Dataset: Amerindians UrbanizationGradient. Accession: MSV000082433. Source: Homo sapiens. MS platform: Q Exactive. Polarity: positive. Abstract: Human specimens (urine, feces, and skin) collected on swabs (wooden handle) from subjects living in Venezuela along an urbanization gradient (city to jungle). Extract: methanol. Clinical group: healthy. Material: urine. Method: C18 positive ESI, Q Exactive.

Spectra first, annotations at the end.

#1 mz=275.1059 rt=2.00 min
strong (>30%): 70.0655 [C4H8N+] 116.0706 [C5H10NO2+]
medium (5-30%): 56.0500 [C3H6N+] 104.0528 [C4H10NS+]
weak (<5%): 61.0111
#2 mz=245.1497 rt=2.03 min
strong (>30%): 129.0658 [C5H9N2O2+] 130.0499 [C5H8NO3+ from *C(CCC(N)=O)C(=O)O] 147.0764 [C5H11N2O3+ from *NC(CCC(N)=O)C(=O)O]
medium (5-30%): 71.0858 [C5H11+ from *CCCCC] 83.0605 [C4H7N2+] 84.0445 [C4H6NO+] 86.0965 99.0804 [C6H11O+ from *C(=O)CCCCC] 101.0709 [C4H9N2O+] 116.1070 [C6H14NO+ from *NC(=O)CCCCC] 210.1489
weak (<5%): 227.0851 228.1593
#3 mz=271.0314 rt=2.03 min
strong (>30%): 108.0444 [C6H6NO+] 156.0114 [C6H6NO2S+ from *S(=O)(=O)c1ccc(N)cc1]
medium (5-30%): 92.0495 [C6H6N+ from *c1ccc(N)cc1] 137.0597 271.0314 [precursor]
weak (<5%): 68.0498 110.0601 [C6H8NO+] 116.0277 [C3H6N3S+] 157.0151
#4 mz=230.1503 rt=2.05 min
strong (>30%): 132.0768 [C4H10N3O2+]
medium (5-30%): 90.0550 [C3H8NO2+] 230.1500 [precursor]
weak (<5%): 109.1012 114.0662
#5 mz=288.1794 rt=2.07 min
strong (>30%): 85.0285 [C4H5O2+] 288.1800 [precursor]
medium (5-30%): 60.0812 [C3H10N+] 71.0494 [C4H7O+] 95.0491 [C6H7O+] 99.0440 [C5H7O2+] 99.0804 [C6H11O+] 101.0420 107.0855 [C8H11+] 116.0706 [C5H10NO2+] 125.0961 [C8H13O+] 130.0499 [C5H8NO3+] 137.0598 [C8H9O2+] 143.0525 144.1019 [C7H14NO2+] 155.0703 [C8H11O3+] 179.0703 228.1595 [C12H22NO3+] 229.1072 [C11H17O5+]
weak (<5%): 84.0445 87.0442 167.0703
#6 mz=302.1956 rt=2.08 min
strong (>30%): 81.0700 [C6H9+] 99.0804 [C6H11O+] 302.1956 [precursor]
medium (5-30%): 60.0812 [C3H10N+] 85.0285 [C4H5O2+] 159.1016 [C8H15O3+] 243.1226 [C12H19O5+]
weak (<5%): 141.0909 [C8H13O2+] 144.1019 145.0496 [C6H9O4+]
#7 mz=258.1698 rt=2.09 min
strong (>30%): 85.0285 [C4H5O2+]
medium (5-30%): 60.0812 [C3H10N+] 97.0648 [C6H9O+] 115.0753 [C6H11O2+] 199.0963 [C10H15O4+] 258.1697 [precursor]
#8 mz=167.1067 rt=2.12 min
strong (>30%): 93.0699 [C7H9+] 107.0855 [C8H11+] 121.1011 [C9H13+] 149.0961 [C10H13O+]
medium (5-30%): 57.0340 [C3H5O+] 67.0546 [C5H7+] 79.0544 [C6H7+] 81.0700 [C6H9+] 83.0857 [C6H11+] 84.9598 95.0491 [C6H7O+] 105.0699 [C8H9+] 109.0648 [C7H9O+] 111.0804 [C7H11O+] 123.0804 [C8H11O+] 131.0855 [C10H11+] 149.0459 167.1065 [precursor]
weak (<5%): 55.0183 71.0494 [C4H7O+] 91.0541 [C7H7+] 95.0855 97.0648 [C6H9O+] 108.0888 120.0808 124.0506 125.0600
#9 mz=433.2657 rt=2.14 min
strong (>30%): 86.0965 [C5H12N+] 187.1441 [C9H19N2O2+] 219.1341 [C9H19N2O4+]
medium (5-30%): 60.0448 [C2H6NO+] 74.0603 [C3H8NO+] 132.1019 [C6H14NO2+] 142.1227 [C8H16NO+] 161.0921 [C6H13N2O3+] 171.0765 [C7H11N2O3+] 173.1285 [C8H17N2O2+] 189.0870 [C7H13N2O4+] 197.1285 [C10H17N2O2+] 201.1233 [C9H17N2O3+] 215.1392 [C10H19N2O3+] 284.1600 [C13H22N3O4+] 320.1814 [C13H26N3O6+] 433.2650 [precursor]
weak (<5%): 69.0702 89.0598 143.0811 152.1069 169.0318 302.1703 397.2448
#10 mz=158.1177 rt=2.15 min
strong (>30%): 83.0493 [C5H7O+] 86.0965 [C5H12N+]
medium (5-30%): 55.0548 [C4H7+] 69.0702 [C5H9+] 83.0857 [C6H11+] 85.0285 [C4H5O2+] 93.0699 [C7H9+] 97.0648 [C6H9O+] 158.1176 [precursor]
weak (<5%): 79.0544 95.0491 [C6H7O+] 95.0855 98.0601 111.0806 139.0755
#11 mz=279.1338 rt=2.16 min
strong (>30%): 86.0965 [C5H12N+] 105.0699 [C8H9+] 130.0499 [C5H8NO3+]
medium (5-30%): 83.0605 [C4H7N2+] 84.0445 [C4H6NO+] 101.0710 [C4H9N2O+] 120.0808 [C8H10N+] 129.0658 [C5H9N2O2+] 133.0648 [C9H9O+] 147.0764 [C5H11N2O3+] 150.0914 [C9H12NO+] 165.0911 [C10H13O2+] 166.0859 [C9H12NO2+]
weak (<5%): 69.0702 [C5H9+] 225.1121 [C12H17O4+] 243.1209 279.1321 [precursor]
#12 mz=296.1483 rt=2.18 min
strong (>30%): 85.0285 [C4H5O2+]
medium (5-30%): 135.0440 [C8H7O2+] 153.0547 [C8H9O3+] 237.0757 [C12H13O5+] 296.1487 [precursor]
weak (<5%): 60.0812 [C3H10N+] 109.0648 132.0444 [C8H6NO+]
#13 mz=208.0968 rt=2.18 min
strong (>30%): 90.0550 [C3H8NO2+] 91.0542 [C7H7+]
medium (5-30%): 95.0491 [C6H7O+] 105.0335 [C7H5O+] 106.0651 [C7H8N+] 120.0808 [C8H10N+] 148.0756 [C9H10NO+] 153.0910 [C9H13O2+] 162.0912 [C10H12NO+]
weak (<5%): 95.0855 99.0441 190.0858
#14 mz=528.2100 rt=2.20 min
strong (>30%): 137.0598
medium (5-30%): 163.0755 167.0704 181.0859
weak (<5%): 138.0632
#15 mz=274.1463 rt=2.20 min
strong (>30%): 93.0699 [C7H9+] 107.0856 [C8H11+] 135.1168 [C10H15+]
medium (5-30%): 79.0544 [C6H7+] 95.0856 [C7H11+] 97.0649 [C6H9O+] 109.1012 [C8H13+] 122.0270 [C3H8NO2S+] 133.1012 [C10H13+] 153.1274 [C10H17O+] 167.0890 [C10H15S+] 193.0857 215.0705 228.1017 256.1346 257.0813 257.1212 [C13H21O3S+]
weak (<5%): 69.0702 [C5H9+] 81.0701 [C6H9+] 91.0543 [C7H7+] 105.0700 [C8H9+] 109.0648 111.0263 125.0420 [C7H9S+] 136.1202 144.0808 [C10H10N+] 185.0994 [C10H17OS+] 211.0756 239.0908
#16 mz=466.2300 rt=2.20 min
strong (>30%): 72.0811 [C4H10N+] 202.0822 [C7H12N3O4+]
medium (5-30%): 60.0448 [C2H6NO+] 105.0547 [C4H9O3+] 109.1013 [C8H13+] 114.0662 [C4H8N3O+] 115.0502 [C4H7N2O2+] 120.0808 [C8H10N+] 121.1011 [C9H13+] 127.1116 [C8H15O+] 133.1011 [C10H13+] 147.0441 [C9H7O2+] 157.0609 [C6H9N2O3+] 166.0862 [C9H12NO2+] 167.0453 [C7H7N2O3+] 174.0874 [C6H12N3O3+] 185.0557 [C7H9N2O4+] 219.1744 [C15H23O+] 237.1851 [C15H25O2+] 256.1291 [C11H18N3O4+] 265.1544 [C14H21N2O3+] 301.1502 [C12H21N4O5+]
weak (<5%): 71.0495 81.0701 85.0285 [C4H5O2+] 93.0699 95.0854 [C7H11+] 107.0855 [C8H11+] 119.0856 141.0182 [C6H5O4+] 147.1168 151.1119 [C10H15O+] 167.1430 [C11H19O+] 216.1596 225.0756 [C11H13O5+] 290.1420
#17 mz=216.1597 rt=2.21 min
strong (>30%): 126.0913 [C7H12NO+] 180.1383 [C11H18NO+] 216.1596 [precursor]
medium (5-30%): 55.0547 [C4H7+] 82.0653 [C5H8N+] 83.0857 [C6H11+] 95.0855 [C7H11+] 137.1324 [C10H17+] 152.1434 [C10H18N+] 198.1487 [C11H20NO2+]
weak (<5%): 81.0700 [C6H9+] 107.0856 110.0964 181.1417
#18 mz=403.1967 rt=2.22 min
strong (>30%): 95.0491 [C6H7O+] 133.1012 [C10H13+] 153.0910 [C9H13O2+] 173.1325 [C13H17+] 191.1430 [C13H19O+] 209.1536 [C13H21O2+]
medium (5-30%): 85.0285 [C4H5O2+] 85.0649 95.0855 [C7H11+] 99.0441 99.0805 [C6H11O+] 107.0856 [C8H11+] 109.1012 [C8H13+] 121.1012 [C9H13+] 131.0855 [C10H11+] 141.0182 [C6H5O4+] 149.0961 [C10H13O+] 149.1325 [C11H17+] 151.1118 [C10H15O+] 163.1481 [C12H19+] 227.1641 [C13H23O3+]
weak (<5%): 71.0494 81.0700 [C6H9+] 93.0699 [C7H9+] 97.0648 105.0700 [C8H9+] 119.0854 [C9H11+] 123.0805 [C8H11O+] 123.1167 [C9H15+] 125.0960 [C8H13O+] 135.0804 [C9H11O+] 135.1166 [C10H15+] 139.1117 [C9H15O+] 147.1169 [C11H15+] 210.1571

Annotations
1 (275.1059): Ion C11H19N2O4S+, likely [M+H]+ of C11H18N2O4S; structure open. Likely class: Carboxylic acids and derivatives.
Possible structures for C11H18N2O4S [M+H]+ (probability): 23% CSCCC(NC=O)C(=O)N1CCCC1C(=O)O (in silico); 77% other
2 (245.1497): Level 2: C11H20N2O4 | [M+H]+ | CCCCCC(=O)NC(CCC(N)=O)C(=O)O
3 (271.0314): C9H10N4O2S2, seen as [M+H]+. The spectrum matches sulfamethizole, Cc1nnc(NS(=O)(=O)c2ccc(N)cc2)s1 (MSI level 2). Compound class: Benzenoids / Benzene and substituted derivatives.
4 (230.1503): Ion C10H20N3O3+, likely [M+H]+ of C10H19N3O3; structure open.
5 (288.1794): Lipid: CAR 7:1;O (C14H25NO5, [M+H]+). The places of the oxygens and of any double bond are not determined.
6 (302.1956): Ion C15H28NO5+, likely [M+H]+ of C15H27NO5; structure open. (p = 0.94).
Possible structures for C15H27NO5 [M+H]+ (probability): 12% CC1CCCC(CC(=O)OC(CC(=O)[O-])C[N+](C)(C)C)O1 (in silico); 3% CCC1CCC(CC(=O)OC(CC(=O)[O-])C[N+](C)(C)C)O1 (in silico); 85% other
7 (258.1698): CAR 6:1, C13H23NO4, [M+H]+; acylcarnitine by its class-specific fragments.
8 (167.1067): Composition C10H15O2+; not identified further. (p = 1.00)
9 (433.2657): Ion C19H37N4O7+, likely [M+H]+ of C19H36N4O7; structure open. Likely class: Polypeptides.
10 (158.1177): Composition C8H16NO2+; not identified further. (p = 0.99).
Possible structures for C8H15NO2 [M+H]+ (probability): 10% 4-amino-5-methylheptane-2,3-dione, CCC(C)C(N)C(=O)C(C)=O; 90% other
11 (279.1338): Ion C14H19N2O4+, likely [M+H]+ of C14H18N2O4; structure open. Likely class: Carboxylic acids and derivatives.
12 (296.1483): Composition C15H22NO5+; not identified further.
13 (208.0968): Ion C11H14NO3+, likely [M+H]+ of C11H13NO3; structure open. (p = 0.97).
Possible structures for C11H13NO3 [M+H]+ (probability): 20% phenylacetylalanine, CC(NC(=O)Cc1ccccc1)C(=O)O; 80% other
14 (528.2100): No confident match or formula.
15 (274.1463): Composition C13H24NO3S+; not identified further. (p = 0.99)
16 (466.2300): Ion C21H32N5O7+, likely [M+H]+ of C21H31N5O7; structure open. Likely class: Polypeptides. (p = 0.95).
Possible structures for C21H31N5O7 [M+H]+ (probability): 22% CC(C)C(NC(=O)C(CC(N)=O)NC(=O)C(N)CO)C(=O)NC(Cc1ccccc1)C(=O)O (in silico); 78% other
17 (216.1597): Composition C11H22NO3+; not identified further. (p = 1.00)
18 (403.1967): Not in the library, but it fragments like a known compound (CC(=O)CCC1=C(C)C(OC2OC(CO)C(O)C(O)C2O)C(O)CC1(C)C) offset by +13.9793 = +O -H2. 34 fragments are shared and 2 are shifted. That gives C19H30O9 ([M+H]+). Likely change: CH2 oxidized to a carbonyl. Treat the relationship as a lead only.
